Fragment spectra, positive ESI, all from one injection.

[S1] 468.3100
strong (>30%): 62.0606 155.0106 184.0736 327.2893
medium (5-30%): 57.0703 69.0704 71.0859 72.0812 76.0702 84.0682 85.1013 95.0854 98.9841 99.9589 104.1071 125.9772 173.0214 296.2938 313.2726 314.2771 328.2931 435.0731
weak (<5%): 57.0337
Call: Ion formula C22H47NO7P+; adduct and structure open. Likely class: Glycerophospholipids. Retention 385 s.
Fragment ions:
- 57.0337 C3H5O+
- 57.0703 C4H9+
- 62.0606 C2H8NO+
- 69.0704 C5H9+
- 71.0859 C5H11+
- 72.0812 C4H10N+
- 85.1013 C6H13+
- 95.0854 C7H11+
- 98.9841 H4O4P+
- 104.1071 C5H14NO+
- 155.0106 C3H8O5P+
- 173.0214 C3H10O6P+
- 184.0736 C5H15NO4P+
- 296.2938 C19H38NO+ (C3H9O6P lost)
- 327.2893 C20H39O3+ (C2H8NO4P lost)

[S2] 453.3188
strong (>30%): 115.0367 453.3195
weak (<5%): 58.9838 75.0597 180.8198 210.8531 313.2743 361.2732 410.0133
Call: Ion C24H46NaO6+, likely [M+Na]+ of C24H46O6; structure open. Retention 388 s.
Fragment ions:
- 115.0367 C3H8NaO3+
- 313.2743 C19H37O3+ (C5H9NaO3 lost)
- 453.3195 C24H46NaO6+ (precursor)

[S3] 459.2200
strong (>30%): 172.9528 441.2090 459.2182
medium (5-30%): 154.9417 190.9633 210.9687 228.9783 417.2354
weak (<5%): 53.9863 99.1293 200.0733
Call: Unassigned. Retention 389 s.

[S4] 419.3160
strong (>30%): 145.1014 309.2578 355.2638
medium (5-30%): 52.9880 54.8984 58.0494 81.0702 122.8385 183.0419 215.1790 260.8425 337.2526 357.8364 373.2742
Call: Ion formula C26H43O4+; adduct and structure open. Likely class: Steroids and steroid derivatives. Retention 396 s.
Structure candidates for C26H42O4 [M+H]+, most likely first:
- COC(=O)CCC(C)C1CCC2C3CCC4CC(O)CCC4(C)C3=CC(OC)C12C, p=0.09
- CCOC(=O)CCC(C)C1CCC2C3C(=O)CC4CC(O)CCC4(C)C3CCC12C (in silico), p=0.03
- something else, p=0.88
Fragment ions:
- 81.0702 C6H9+
- 145.1014 C11H13+
- 215.1790 C16H23+
- 309.2578 C23H33+ (C3H10O4 lost)
- 337.2526 C24H33O+ (C2H10O3 lost)
- 355.2638 C24H35O2+ (C2H8O2 lost)
- 373.2742 C24H37O3+ (C2H6O lost)

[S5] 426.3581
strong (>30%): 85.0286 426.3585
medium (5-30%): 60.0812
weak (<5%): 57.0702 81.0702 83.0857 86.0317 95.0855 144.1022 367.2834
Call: CAR 18:1, C25H47NO4, [M+H]+; acylcarnitine by its class-specific fragments. Retention 398 s.
Fragment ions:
- 60.0812 C3H10N+
- 85.0286 C4H5O2+
- 426.3585 C25H48NO4+ (precursor)

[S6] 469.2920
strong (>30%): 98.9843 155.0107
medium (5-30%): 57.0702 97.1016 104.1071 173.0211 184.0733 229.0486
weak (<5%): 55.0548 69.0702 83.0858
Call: Lipid LPG O-16:1 (C22H45O8P, [M+H]+); chains and positions are not fixed. Retention 401 s.
Fragment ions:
- 55.0548 C4H7+
- 57.0702 C4H9+
- 69.0702 C5H9+
- 83.0858 C6H11+
- 97.1016 C7H13+
- 98.9843 H4O4P+
- 155.0107 C3H8O5P+
- 173.0211 C3H10O6P+
- 184.0733 C9H12O4+•

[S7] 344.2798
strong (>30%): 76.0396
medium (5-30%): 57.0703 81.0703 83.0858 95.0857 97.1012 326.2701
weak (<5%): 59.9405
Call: Ion formula C19H38NO4+; adduct and structure open. Likely class: Carboxylic acids and derivatives. Retention 401 s.
Fragment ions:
- 57.0703 C4H9+
- 76.0396 C2H6NO2+
- 81.0703 C6H9+
- 83.0858 C6H11+
- 95.0857 C7H11+
- 97.1012 C7H13+
- 326.2701 C19H36NO3+ (H2O lost)

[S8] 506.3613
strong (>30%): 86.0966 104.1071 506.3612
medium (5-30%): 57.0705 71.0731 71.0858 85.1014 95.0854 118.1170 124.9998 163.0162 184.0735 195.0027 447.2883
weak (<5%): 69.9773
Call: Ion formula C26H53NO6P+; adduct and structure open. Likely class: Glycerophospholipids. Retention 408 s.
Fragment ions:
- 57.0705 C4H9+
- 71.0858 C5H11+
- 85.1014 C6H13+
- 86.0966 C5H12N+
- 95.0854 C7H11+
- 104.1071 C5H14NO+
- 124.9998 C2H6O4P+
- 163.0162 C5H8O4P+
- 184.0735 C5H15NO4P+
- 447.2883 C23H44O6P+ (C3H9N lost)
- 506.3612 C26H53NO6P+ (precursor)

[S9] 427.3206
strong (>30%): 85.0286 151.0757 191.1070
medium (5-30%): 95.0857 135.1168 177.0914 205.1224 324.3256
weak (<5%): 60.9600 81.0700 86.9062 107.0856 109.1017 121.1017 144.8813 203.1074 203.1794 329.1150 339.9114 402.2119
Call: Ion formula C28H43O3+; adduct and structure open. Likely class: Prenol lipids. Retention 410 s.
Structure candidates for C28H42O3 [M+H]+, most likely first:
- 13'-Hydroxy-gamma-tocotrienol, CC(=CCCC(C)=CCCC(C)=CCCC1(C)CCc2cc(O)c(C)c(C)c2O1)CO, p=0.23
- CC(C)=CCCC(C)=CCCC(C)=CCCC(C)(O)CCC1=CC(=O)C(C)=C(C)C1=O, p=0.05
- CC(C)=CCCC(C)=CCCC(C)=CCCC1(C)CCc2c(C)c(OO)cc(C)c2O1, p=0.04
- CC(C)=CCCC(C)=CCCC(C)=CCCC1(C)CCc2cc(OO)c(C)c(C)c2O1, p=0.04
- something else, p=0.64
Fragment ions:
- 85.0286 C4H5O2+
- 95.0857 C7H11+
- 107.0856 C8H11+
- 121.1017 C9H13+
- 135.1168 C10H15+
- 151.0757 C9H11O2+
- 177.0914 C11H13O2+
- 191.1070 C12H15O2+
- 205.1224 C13H17O2+

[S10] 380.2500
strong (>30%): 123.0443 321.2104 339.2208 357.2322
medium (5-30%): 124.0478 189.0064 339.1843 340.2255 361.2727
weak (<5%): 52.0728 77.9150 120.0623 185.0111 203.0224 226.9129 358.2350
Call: Unassigned. Retention 411 s.

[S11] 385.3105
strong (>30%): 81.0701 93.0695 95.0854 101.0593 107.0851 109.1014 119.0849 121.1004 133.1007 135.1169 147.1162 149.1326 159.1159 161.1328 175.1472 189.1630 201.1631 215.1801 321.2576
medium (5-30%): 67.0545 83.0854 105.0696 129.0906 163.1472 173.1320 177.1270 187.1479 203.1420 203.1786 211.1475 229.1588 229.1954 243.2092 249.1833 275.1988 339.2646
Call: Ion formula C26H41O2+; adduct and structure open. Likely class: Steroids and steroid derivatives. Retention 417 s.
Fragment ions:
- 67.0545 C5H7+
- 81.0701 C6H9+
- 83.0854 C6H11+
- 93.0695 C7H9+
- 95.0854 C7H11+
- 101.0593 C5H9O2+
- 105.0696 C8H9+
- 107.0851 C8H11+
- 109.1014 C8H13+
- 119.0849 C9H11+
- 121.1004 C9H13+
- 129.0906 C7H13O2+
- 133.1007 C10H13+
- 135.1169 C10H15+
- 147.1162 C11H15+
- 149.1326 C11H17+
- 161.1328 C12H17+
- 173.1320 C13H17+
- 177.1270 C12H17O+
- 187.1479 C14H19+ (C12H22O2 lost)
- 189.1630 C14H21+ (C12H20O2 lost)
- 201.1631 C15H21+ (C11H20O2 lost)
- 203.1786 C15H23+ (C11H18O2 lost)
- 211.1475 C16H19+ (C10H22O2 lost)
- 215.1801 C16H23+ (C10H18O2 lost)
- 229.1588 C16H21O+ (C10H20O lost)
- 229.1954 C17H25+ (C9H16O2 lost)
- 321.2576 C24H33+ (C2H8O2 lost)

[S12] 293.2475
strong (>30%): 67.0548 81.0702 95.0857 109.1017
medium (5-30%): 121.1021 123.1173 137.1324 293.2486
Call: Ion formula C19H33O2+; adduct and structure open. Likely class: Fatty Acyls. Retention 428 s.
Fragment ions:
- 67.0548 C5H7+
- 81.0702 C6H9+
- 95.0857 C7H11+ (C12H22O2 lost)
- 109.1017 C8H13+ (C11H20O2 lost)
- 121.1021 C9H13+ (C10H20O2 lost)
- 123.1173 C9H15+ (C10H18O2 lost)
- 137.1324 C10H17+ (C9H16O2 lost)
- 293.2486 C19H33O2+ (precursor)

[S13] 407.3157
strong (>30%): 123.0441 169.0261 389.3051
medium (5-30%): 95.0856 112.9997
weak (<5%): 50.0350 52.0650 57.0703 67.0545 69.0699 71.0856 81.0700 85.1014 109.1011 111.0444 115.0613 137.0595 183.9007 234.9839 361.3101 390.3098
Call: Ion C25H43O4+, likely [M+H]+ of C25H42O4; structure open. Retention 441 s.
Structure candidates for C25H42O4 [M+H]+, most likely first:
- O=C(O)CCCCCCCCCCCCCCCCCCc1cc(O)cc(O)c1 (in silico), p=0.11
- something else, p=0.89
Fragment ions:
- 95.0856 C7H11+
- 123.0441 C7H7O2+
- 389.3051 C25H41O3+ (H2O lost)

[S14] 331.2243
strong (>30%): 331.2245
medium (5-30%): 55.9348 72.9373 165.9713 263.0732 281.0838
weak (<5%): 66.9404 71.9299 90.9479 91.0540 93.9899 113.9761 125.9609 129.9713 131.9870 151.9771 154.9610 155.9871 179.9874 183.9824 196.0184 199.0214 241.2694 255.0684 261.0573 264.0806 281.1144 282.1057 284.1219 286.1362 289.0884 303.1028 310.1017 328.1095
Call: Unknown. Retention 444 s.

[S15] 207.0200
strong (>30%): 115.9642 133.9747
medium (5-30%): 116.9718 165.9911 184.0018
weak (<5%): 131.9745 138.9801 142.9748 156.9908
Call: No confident match or formula. Retention 445 s.

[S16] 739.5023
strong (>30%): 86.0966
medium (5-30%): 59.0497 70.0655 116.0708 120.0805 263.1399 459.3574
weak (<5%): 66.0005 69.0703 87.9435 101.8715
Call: Ion C42H67N4O7+, likely [M+H]+ of C42H66N4O7; structure open. Likely class: Carboxylic acids and derivatives. Retention 449 s.
Structure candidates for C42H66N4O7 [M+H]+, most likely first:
- CCCCCC=CCC=CCCCCCCCC(=O)NC(C(=O)NC(C(=O)NC(Cc1ccccc1)C(=O)N1CCCC1C(=O)O)C(C)CC)C(C)O (in silico), p=0.18
- something else, p=0.82
Fragment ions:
- 59.0497 C3H7O+
- 70.0655 C4H8N+
- 86.0966 C5H12N+
- 116.0708 C5H10NO2+
- 120.0805 C8H10N+
- 263.1399 C14H19N2O3+
- 459.3574 C28H47N2O3+

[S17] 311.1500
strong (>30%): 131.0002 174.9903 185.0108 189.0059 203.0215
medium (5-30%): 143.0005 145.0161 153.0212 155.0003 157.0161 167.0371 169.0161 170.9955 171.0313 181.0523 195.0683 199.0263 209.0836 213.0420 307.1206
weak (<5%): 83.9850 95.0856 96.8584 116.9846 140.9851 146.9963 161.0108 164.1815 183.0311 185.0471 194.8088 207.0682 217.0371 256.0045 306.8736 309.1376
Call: Not annotated. Retention 454 s.

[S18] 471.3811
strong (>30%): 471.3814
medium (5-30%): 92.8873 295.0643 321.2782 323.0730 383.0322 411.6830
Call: Unassigned. Retention 458 s.

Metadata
Source: Mus musculus
Acquired on: Q Exactive
Sample: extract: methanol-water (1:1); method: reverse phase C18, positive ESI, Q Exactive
Project: ABX 3D Mouse Plates 1-16
MassIVE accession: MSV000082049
